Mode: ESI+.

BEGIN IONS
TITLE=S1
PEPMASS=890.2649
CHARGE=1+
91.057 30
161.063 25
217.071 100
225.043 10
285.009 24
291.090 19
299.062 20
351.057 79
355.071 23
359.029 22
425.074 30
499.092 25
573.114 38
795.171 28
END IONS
No confident match or formula. It comes off at 11.8 min.

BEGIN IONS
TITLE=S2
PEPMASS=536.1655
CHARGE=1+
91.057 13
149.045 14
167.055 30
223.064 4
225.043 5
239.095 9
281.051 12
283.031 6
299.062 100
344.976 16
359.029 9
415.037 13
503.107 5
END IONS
Not annotated. It comes off at 12.1 min.

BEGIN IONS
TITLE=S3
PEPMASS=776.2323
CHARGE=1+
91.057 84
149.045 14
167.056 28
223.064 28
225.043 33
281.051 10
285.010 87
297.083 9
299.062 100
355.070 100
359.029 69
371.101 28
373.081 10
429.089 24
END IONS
No confident match or formula. It comes off at 12.6 min.

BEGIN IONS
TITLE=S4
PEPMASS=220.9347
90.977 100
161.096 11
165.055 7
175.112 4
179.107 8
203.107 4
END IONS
Unknown. It comes off at 13.9 min.

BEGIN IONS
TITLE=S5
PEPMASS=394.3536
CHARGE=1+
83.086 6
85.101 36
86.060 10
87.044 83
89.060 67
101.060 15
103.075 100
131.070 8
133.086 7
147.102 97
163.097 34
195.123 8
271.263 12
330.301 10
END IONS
Likely formula C21H44O5 ([M+NH4]+, ion C21H48NO5+). It comes off at 11.6 min.
Peaks: 83.086 = C6H11+ | 85.101 = C6H13+ | 87.044 = C4H7O2+ | 101.060 = C5H9O2+ | 103.075 = C5H11O2+ | 131.070 = C6H11O3+ | 147.102 = C7H15O3+ | 163.097 = C7H15O4+ | 195.123 = C8H19O5+ loss of C13H29N | 330.301 = C19H40NO3+ loss of C2H8O2

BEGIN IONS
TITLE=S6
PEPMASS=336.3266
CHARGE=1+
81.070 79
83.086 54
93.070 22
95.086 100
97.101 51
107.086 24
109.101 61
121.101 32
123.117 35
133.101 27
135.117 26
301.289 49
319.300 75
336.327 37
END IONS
Likely formula C22H41NO ([M+H]+, ion C22H42NO+). It comes off at 11.8 min.
Peaks: 81.070 = C6H9+ | 83.086 = C6H11+ | 93.070 = C7H9+ | 95.086 = C7H11+ | 97.101 = C7H13+ | 107.086 = C8H11+ | 109.101 = C8H13+ | 123.117 = C9H15+ | 133.101 = C10H13+ | 135.117 = C10H15+ | 301.289 = C22H37+ loss of H2O + NH3 | 319.300 = C22H39O+ loss of NH3 | 336.327 = C22H42NO+ precursor

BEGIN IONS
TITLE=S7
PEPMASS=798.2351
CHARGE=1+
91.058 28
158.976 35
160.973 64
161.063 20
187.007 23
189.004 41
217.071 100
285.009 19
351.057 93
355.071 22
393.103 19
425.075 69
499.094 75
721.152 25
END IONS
Not annotated. It comes off at 11.8 min.

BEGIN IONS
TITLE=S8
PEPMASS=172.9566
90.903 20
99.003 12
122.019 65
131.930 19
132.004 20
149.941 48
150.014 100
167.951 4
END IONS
Unassigned. It comes off at 13.2 min.

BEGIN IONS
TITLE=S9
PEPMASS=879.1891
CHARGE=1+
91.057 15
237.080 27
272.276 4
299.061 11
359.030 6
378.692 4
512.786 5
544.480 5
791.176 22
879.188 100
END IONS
No confident match or formula. It comes off at 12.9 min.

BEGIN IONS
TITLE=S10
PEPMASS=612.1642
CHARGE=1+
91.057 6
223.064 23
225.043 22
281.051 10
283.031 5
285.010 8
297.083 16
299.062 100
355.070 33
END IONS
No confident match or formula. It comes off at 12.4 min.

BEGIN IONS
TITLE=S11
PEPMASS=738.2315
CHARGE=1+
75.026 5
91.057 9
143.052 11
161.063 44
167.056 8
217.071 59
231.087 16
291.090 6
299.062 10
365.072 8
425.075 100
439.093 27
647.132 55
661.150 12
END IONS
Not annotated. It comes off at 12.8 min.

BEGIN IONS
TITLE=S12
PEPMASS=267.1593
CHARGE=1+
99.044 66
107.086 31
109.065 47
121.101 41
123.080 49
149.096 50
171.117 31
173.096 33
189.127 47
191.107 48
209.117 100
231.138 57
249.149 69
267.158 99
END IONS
Not annotated. It comes off at 13.6 min.

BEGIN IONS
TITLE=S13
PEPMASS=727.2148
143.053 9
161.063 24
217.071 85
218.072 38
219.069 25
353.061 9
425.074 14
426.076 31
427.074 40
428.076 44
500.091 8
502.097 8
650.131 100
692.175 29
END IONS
No annotation. It comes off at 12.9 min.

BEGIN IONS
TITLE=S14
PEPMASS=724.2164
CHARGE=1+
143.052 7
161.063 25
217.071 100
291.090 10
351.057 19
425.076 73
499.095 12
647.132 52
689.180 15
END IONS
No annotation. It comes off at 12.8 min.

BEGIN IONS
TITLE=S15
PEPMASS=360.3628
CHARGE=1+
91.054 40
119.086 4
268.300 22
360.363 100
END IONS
[M]+ of C25H46N: Cetalkonium, CCCCCCCCCCCCCCCC[N+](C)(C)Cc1ccccc1, or an isomer much like it. It comes off at 12.6 min.
Candidates for C25H46N [M]+, with the chance of each: Cetalkonium, CCCCCCCCCCCCCCCC[N+](C)(C)Cc1ccccc1 (0.97) | not listed (0.03)
Peaks: 91.054 = C7H7+ | 119.086 = C9H11+ | 268.300 = C18H38N+ loss of C7H8 | 360.363 = C25H46N+ precursor

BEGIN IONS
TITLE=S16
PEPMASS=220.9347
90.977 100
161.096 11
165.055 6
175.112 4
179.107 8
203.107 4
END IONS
Not annotated. It comes off at 13.7 min.

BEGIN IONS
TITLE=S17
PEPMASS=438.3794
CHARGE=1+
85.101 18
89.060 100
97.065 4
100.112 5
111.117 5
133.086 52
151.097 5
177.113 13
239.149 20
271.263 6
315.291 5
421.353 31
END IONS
Likely formula C23H48O6 ([M+NH4]+, ion C23H52NO6+). Likely class: Organooxygen compounds. It comes off at 12.0 min.
Candidates for C23H48O6 [M+NH4]+, with the chance of each: 2-[2-[2-[2-(2-tridecoxyethoxy)ethoxy]ethoxy]ethoxy]ethanol, CCCCCCCCCCCCCOCCOCCOCCOCCOCCO (0.30) | not listed (0.70)
Peaks: 85.101 = C6H13+ | 97.065 = C6H9O+ | 111.117 = C8H15+ | 151.097 = C6H15O4+ | 239.149 = C10H23O6+ loss of C13H29N | 421.353 = C23H49O6+ loss of NH3

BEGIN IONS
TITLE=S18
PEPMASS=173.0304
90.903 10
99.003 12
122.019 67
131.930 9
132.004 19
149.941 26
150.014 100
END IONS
No annotation. It comes off at 13.2 min.

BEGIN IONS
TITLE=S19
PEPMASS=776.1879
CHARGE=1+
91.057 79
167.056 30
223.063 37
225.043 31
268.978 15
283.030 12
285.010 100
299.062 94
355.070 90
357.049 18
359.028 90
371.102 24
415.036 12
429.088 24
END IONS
No annotation. It comes off at 11.8 min.

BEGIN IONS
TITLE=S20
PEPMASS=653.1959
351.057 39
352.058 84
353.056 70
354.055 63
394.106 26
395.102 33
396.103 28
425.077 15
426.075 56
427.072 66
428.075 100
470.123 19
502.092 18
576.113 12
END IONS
No annotation. It comes off at 12.0 min.

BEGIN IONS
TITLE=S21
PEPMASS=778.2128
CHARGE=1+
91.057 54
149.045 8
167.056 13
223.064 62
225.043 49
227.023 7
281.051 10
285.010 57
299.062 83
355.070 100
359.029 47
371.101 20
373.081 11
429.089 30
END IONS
No confident match or formula. It comes off at 11.6 min.

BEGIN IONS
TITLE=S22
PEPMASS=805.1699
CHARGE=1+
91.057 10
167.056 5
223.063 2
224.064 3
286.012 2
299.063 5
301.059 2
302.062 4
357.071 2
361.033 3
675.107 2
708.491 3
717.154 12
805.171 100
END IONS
Not annotated. It comes off at 12.4 min.

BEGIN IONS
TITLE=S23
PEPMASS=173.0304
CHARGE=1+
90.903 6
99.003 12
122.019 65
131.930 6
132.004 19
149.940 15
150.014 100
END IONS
Not annotated. It comes off at 13.3 min.

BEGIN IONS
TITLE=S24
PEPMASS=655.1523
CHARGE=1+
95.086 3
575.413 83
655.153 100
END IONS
No confident match or formula. It comes off at 12.2 min.

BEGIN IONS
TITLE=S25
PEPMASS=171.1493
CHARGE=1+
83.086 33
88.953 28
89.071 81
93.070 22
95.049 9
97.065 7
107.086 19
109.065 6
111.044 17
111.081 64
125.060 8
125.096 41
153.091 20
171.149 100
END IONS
Likely formula C9H18N2O ([M+H]+, ion C9H19N2O+). It comes off at 14.0 min.
Candidates for C9H18N2O [M+H]+, with the chance of each: 2-amino-N-cyclohexylpropanamide, CC(N)C(=O)NC1CCCCC1 (0.05) | 2-(methylamino)-N-(1-methylcyclopentyl)acetamide, CNCC(=O)NC1(C)CCCC1 (0.04) | 1-Cyclohexyl-3-ethylurea, CCNC(=O)NC1CCCCC1 (0.03) | not listed (0.88)
Peaks: 83.086 = C6H11+ loss of C3H8N2O | 89.071 = C3H9N2O+ loss of C6H10 | 93.070 = C7H9+ loss of C2H10N2O | 97.065 = C6H9O+ loss of C3H10N2 | 107.086 = C8H11+ loss of CH8N2O | 111.081 = C7H11O+ loss of C2H8N2 | 125.096 = C8H13O+ loss of CH6N2 | 171.149 = C9H19N2O+ precursor

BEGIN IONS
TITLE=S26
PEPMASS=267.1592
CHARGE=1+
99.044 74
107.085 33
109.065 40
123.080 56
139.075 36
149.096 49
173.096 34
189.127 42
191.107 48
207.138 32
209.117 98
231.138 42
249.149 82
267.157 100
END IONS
No annotation. It comes off at 13.5 min.

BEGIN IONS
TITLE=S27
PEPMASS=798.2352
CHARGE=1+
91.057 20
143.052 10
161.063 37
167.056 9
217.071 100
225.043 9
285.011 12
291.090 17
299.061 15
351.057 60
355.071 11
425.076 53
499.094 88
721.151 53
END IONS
No annotation. It comes off at 11.7 min.

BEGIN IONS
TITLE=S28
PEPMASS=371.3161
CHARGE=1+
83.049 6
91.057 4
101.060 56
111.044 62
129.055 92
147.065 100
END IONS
Tentative: Di(2-ethylhexyl) adipate (C22H42O4, [M+H]+), CCCCC(CC)COC(=O)CCCCC(=O)OCC(CC)CCCC, or a close isomer. It comes off at 11.9 min.
Peaks: 83.049 = C5H7O+ | 101.060 = C5H9O2+ | 111.044 = C6H7O2+ | 129.055 = C6H9O3+ | 147.065 = C6H11O4+

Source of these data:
Source given for the study: environmental samples
Instrument: Q Exactive
Preparation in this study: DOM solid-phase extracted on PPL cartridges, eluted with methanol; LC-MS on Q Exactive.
Setting: water depth 2 m
Extract: PPL solid-phase extraction, methanol
Material: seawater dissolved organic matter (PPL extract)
Data set: DOM - Patagonia Fjord
Accession: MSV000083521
